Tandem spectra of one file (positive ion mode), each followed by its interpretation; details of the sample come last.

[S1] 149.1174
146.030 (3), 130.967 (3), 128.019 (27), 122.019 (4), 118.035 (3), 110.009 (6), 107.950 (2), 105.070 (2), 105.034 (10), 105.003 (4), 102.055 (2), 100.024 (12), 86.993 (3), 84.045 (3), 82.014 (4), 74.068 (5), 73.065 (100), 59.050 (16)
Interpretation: C7H17O3+; most likely C7H16O3 as [M+H]+. No structure assigned. (p = 0.98). Observed at 1.9 min.

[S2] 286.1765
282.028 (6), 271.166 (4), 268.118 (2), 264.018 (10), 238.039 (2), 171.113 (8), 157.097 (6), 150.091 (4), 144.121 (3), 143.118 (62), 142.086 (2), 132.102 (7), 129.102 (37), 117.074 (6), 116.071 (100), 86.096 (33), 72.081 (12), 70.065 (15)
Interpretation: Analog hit: Leucylproline | CC(C)CC(N)C(=O)N1CCCC1C(=O)O | [M+H]+ | delta +57.0215 | +C2H3NO. Likely C13H23N3O4, observed as [M+H]+. The scaffold is a hypothesis. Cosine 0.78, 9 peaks. Observed at 2.0 min.

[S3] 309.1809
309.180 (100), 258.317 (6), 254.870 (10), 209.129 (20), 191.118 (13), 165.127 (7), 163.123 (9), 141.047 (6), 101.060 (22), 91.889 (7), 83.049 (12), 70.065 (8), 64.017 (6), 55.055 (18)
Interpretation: The ion is C16H25N2O4+. (p = 0.98). Observed at 1.6 min.

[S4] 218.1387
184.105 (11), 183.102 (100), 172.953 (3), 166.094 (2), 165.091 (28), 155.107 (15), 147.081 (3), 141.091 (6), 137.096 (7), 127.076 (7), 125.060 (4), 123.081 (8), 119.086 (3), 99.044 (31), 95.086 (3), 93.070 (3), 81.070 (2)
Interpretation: C10H20NO4+; most likely C10H16O4 as [M+NH4]+. No structure assigned. (p = 0.99). Observed at 1.7 min.
Possible structures for C10H16O4 [M+NH4]+ (probability): 6,9-dioxo-decanoic acid, CC(=O)CCC(=O)CCCCC(=O)O: 0.18; none of these: 0.82

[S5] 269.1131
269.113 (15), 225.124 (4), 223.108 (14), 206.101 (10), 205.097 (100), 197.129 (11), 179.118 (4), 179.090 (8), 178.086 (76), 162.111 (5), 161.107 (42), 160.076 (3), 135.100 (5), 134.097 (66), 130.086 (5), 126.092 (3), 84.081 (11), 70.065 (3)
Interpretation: C12H17N2O5+; most likely C12H16N2O5 as [M+H]+. No structure assigned. (p = 0.99). Observed at 2.1 min.
Possible structures for C12H16N2O5 [M+H]+ (probability): NC(CCCCn1c(C=O)ccc1C(=O)O)C(=O)O (in silico): 0.18; none of these: 0.82

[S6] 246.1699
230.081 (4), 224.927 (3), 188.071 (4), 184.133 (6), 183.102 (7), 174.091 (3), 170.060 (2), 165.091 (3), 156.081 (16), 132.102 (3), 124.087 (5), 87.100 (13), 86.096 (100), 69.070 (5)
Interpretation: The ion is C12H24NO4+. Class: Carboxylic acids and derivatives. (p = 0.99). Observed at 1.7 min.

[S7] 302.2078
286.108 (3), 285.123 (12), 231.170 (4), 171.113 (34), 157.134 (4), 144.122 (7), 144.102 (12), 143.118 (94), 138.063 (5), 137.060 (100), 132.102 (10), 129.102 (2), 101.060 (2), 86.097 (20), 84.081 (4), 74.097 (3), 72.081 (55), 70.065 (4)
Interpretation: C14H28N3O4+; most likely C14H27N3O4 as [M+H]+. No structure assigned. (p = 0.93). Observed at 2.1 min.
Possible structures for C14H27N3O4 [M+H]+ (probability): Ala-Val-Leu, CC(C)CC(NC(=O)C(NC(=O)C(C)N)C(C)C)C(=O)O: 0.19; Ala-Val-Ile, CCC(C)C(NC(=O)C(NC(=O)C(C)N)C(C)C)C(=O)O: 0.09; none of these: 0.72

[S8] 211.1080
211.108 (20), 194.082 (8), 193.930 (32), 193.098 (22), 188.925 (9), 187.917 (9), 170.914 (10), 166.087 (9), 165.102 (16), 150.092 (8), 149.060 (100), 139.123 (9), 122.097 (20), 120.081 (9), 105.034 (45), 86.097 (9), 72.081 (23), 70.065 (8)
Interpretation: The ion is C10H15N2O3+. (p = 0.99). Observed at 1.5 min.
Possible structures (probability): 2-amino-4-oxo-4-phenylbutanoic acid, NC(CC(=O)c1ccccc1)C(=O)O as [M+NH4]+: 0.08; Pelopurin A, O=C1C2CCCN2C(=O)C2(O)CCCN12 as [M+H]+: 0.07; none of these: 0.85

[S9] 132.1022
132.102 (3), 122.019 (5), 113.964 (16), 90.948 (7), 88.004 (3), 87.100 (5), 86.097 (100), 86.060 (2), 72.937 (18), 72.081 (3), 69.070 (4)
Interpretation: C6H14NO2+; most likely C6H13NO2 as [M+H]+. No structure assigned. (p = 0.99). Observed at 1.4 min.
Possible structures for C6H13NO2 [M+H]+ (probability): Leucine, CC(C)CC(N)C(=O)O: 0.23; Isoleucine, CCC(C)C(N)C(=O)O: 0.12; Norleucine, CCCCC(N)C(=O)O: 0.05; none of these: 0.60

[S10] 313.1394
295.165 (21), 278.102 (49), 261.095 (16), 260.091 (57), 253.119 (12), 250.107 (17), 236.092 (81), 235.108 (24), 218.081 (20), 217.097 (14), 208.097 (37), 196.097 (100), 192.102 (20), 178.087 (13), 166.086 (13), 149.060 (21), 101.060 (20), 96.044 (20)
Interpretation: Best ion formula, uncertain: C14H21N2O6+. (p = 0.63). Observed at 1.9 min.

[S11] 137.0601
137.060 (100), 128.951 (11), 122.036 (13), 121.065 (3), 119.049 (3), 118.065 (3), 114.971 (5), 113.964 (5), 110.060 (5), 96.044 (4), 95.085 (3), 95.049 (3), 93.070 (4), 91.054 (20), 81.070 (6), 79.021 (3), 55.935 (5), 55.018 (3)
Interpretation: The ion is C8H9O2+. (p = 0.99). Observed at 2.0 min.

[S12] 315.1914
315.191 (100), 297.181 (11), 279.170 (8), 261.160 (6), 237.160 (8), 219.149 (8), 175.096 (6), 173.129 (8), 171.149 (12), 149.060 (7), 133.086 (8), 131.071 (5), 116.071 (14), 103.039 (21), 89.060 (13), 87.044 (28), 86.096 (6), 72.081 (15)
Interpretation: C15H27N2O5+; most likely C15H26N2O5 as [M+H]+. No structure assigned. (p = 0.90). Observed at 2.0 min.

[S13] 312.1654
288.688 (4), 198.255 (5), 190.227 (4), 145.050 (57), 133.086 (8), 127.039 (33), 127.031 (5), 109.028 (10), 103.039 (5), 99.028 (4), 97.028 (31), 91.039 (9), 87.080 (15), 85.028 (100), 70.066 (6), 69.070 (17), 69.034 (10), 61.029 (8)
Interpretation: C12H26NO8+; most likely C12H22O8 as [M+NH4]+. No structure assigned. (p = 0.96). Observed at 1.7 min.

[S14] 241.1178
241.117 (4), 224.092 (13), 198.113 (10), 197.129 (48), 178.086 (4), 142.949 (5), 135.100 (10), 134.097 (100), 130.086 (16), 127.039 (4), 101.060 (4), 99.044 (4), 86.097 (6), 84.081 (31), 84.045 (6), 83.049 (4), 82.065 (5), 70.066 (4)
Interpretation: C11H17N2O4+; most likely C11H16N2O4 as [M+H]+. No structure assigned. (p = 0.89). Observed at 1.7 min.
Possible structures for C11H16N2O4 [M+H]+ (probability): NC(CCCCn1cccc1C(=O)O)C(=O)O (in silico): 0.12; none of these: 0.88

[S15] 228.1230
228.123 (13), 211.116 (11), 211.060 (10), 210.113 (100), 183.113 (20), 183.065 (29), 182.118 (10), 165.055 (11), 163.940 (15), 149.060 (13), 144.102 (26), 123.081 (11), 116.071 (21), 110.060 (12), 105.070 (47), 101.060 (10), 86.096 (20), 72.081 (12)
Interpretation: The ion is C11H18NO4+. (p = 0.99). Observed at 1.6 min.

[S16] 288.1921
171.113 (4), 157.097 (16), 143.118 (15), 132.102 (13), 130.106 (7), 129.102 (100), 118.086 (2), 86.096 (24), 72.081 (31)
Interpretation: C13H26N3O4+; most likely C13H25N3O4 as [M+H]+. No structure assigned. (p = 1.00). Observed at 2.1 min.
Possible structures for C13H25N3O4 [M+H]+ (probability): Gly-Val-Leu, CC(C)CC(NC(=O)C(NC(=O)CN)C(C)C)C(=O)O: 0.32; Gly-Val-Ile, CCC(C)C(NC(=O)C(NC(=O)CN)C(C)C)C(=O)O: 0.07; none of these: 0.61

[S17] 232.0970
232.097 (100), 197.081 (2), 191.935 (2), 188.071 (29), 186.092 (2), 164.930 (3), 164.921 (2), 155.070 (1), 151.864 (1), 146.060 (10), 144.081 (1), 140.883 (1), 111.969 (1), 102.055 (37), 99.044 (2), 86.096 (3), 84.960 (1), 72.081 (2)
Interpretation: The ion is C13H14NO3+. (p = 0.93). Observed at 1.6 min.

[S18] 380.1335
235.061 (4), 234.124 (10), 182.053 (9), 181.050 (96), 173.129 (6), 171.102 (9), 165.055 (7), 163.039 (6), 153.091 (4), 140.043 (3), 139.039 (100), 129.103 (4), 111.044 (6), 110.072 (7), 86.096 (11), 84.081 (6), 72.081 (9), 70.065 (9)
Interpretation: C18H22NO8+; most likely C18H18O8 as [M+NH4]+. No structure assigned. (p = 0.94). Observed at 2.1 min.

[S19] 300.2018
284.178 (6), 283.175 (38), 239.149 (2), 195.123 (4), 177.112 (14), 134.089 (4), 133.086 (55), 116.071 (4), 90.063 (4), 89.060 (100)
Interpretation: Best structure, with high confidence: Hexaethylene glycol, OCCOCCOCCOCCOCCOCCO (C12H26O7, [M+NH4]+). (p = 0.94). Observed at 1.9 min.
Possible structures for C12H26O7 [M+NH4]+ (probability): Hexaethylene glycol, OCCOCCOCCOCCOCCOCCO: 0.94; none of these: 0.06

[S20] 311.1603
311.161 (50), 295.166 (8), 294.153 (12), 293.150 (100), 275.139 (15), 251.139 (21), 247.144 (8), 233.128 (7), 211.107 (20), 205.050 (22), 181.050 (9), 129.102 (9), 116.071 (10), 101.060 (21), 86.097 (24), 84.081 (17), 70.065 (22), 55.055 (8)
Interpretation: C15H23N2O5+; most likely C15H22N2O5 as [M+H]+. No structure assigned. (p = 0.71). Observed at 2.1 min.

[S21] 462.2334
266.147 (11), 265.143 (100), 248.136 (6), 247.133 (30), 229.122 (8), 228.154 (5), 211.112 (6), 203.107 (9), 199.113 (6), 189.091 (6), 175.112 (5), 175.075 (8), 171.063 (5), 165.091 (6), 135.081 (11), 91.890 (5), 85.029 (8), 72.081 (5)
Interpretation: C21H36NO10+; most likely C21H32O10 as [M+NH4]+. No structure assigned. Class: Prenol lipids. (p = 0.94). Observed at 1.8 min.
Possible structures for C21H32O10 [M+NH4]+ (probability): dihydrophaseic acid 4-O-glucoside, CC(C=CC1(O)C2(C)COC1(C)CC(OC1OC(CO)C(O)C(O)C1O)C2)=CC(=O)O: 0.26; CC1C2(OC3OC(CO)C(O)C(O)C3O)CC34CC(=O)OC3(CC(O)C4C)C1(C)CO2: 0.05; none of these: 0.69

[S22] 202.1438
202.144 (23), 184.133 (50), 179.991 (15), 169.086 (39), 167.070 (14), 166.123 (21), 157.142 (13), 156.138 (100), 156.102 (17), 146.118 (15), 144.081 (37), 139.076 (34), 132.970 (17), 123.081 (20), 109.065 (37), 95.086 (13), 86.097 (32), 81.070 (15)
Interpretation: The ion is C10H20NO3+. (p = 0.98). Observed at 2.0 min.

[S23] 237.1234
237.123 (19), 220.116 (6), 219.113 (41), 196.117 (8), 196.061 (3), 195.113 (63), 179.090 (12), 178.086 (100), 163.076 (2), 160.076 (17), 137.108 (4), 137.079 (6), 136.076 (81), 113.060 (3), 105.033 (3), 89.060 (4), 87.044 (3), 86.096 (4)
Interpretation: The ion is C12H17N2O3+. (p = 0.99). Observed at 1.9 min.

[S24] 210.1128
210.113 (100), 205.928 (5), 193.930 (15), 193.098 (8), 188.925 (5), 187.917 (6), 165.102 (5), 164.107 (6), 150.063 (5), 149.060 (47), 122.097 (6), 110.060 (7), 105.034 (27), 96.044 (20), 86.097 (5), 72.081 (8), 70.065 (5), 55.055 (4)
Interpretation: The ion is C11H16NO3+. (p = 0.99). Observed at 1.6 min.
Possible structures for C11H15NO3 [M+H]+ (probability): N,N-bis(2-hydroxyethyl)benzamide, O=C(c1ccccc1)N(CCO)CCO: 0.19; none of these: 0.81

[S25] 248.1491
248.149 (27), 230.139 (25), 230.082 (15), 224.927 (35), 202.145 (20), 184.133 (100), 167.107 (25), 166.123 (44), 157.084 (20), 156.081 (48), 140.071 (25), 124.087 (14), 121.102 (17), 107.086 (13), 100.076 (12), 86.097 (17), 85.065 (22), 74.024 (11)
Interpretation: C11H22NO5+; most likely C11H21NO5 as [M+H]+. No structure assigned. Class: Carboxylic acids and derivatives. (p = 0.97). Observed at 1.7 min.

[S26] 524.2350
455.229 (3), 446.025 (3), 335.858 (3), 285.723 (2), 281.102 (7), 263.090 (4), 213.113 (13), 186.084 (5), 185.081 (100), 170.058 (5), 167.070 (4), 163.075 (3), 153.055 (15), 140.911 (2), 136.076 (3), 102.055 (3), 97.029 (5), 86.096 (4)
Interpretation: C22H38NO13+; most likely C22H34O13 as [M+NH4]+. No structure assigned. (p = 0.96). Observed at 2.1 min.

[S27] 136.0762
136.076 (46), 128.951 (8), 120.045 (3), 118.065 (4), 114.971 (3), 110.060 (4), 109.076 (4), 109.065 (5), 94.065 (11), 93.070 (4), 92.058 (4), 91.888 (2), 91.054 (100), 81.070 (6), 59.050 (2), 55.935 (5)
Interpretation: The ion is C8H10NO+. (p = 1.00). Observed at 1.9 min.

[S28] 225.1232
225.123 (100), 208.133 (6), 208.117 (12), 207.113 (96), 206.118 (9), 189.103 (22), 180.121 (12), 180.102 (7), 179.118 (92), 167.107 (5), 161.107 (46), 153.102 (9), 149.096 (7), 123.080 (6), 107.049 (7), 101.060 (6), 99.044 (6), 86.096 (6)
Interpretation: C11H17N2O3+; most likely C11H16N2O3 as [M+H]+. No structure assigned. (p = 0.86). Observed at 2.2 min.

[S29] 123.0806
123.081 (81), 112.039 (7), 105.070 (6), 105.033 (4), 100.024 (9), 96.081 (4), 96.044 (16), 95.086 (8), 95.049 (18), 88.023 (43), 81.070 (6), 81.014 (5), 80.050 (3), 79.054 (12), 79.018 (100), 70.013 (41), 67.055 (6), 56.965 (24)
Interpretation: The ion is C8H11O+. Possibly formed in the source. (p = 1.00). Observed at 1.8 min.

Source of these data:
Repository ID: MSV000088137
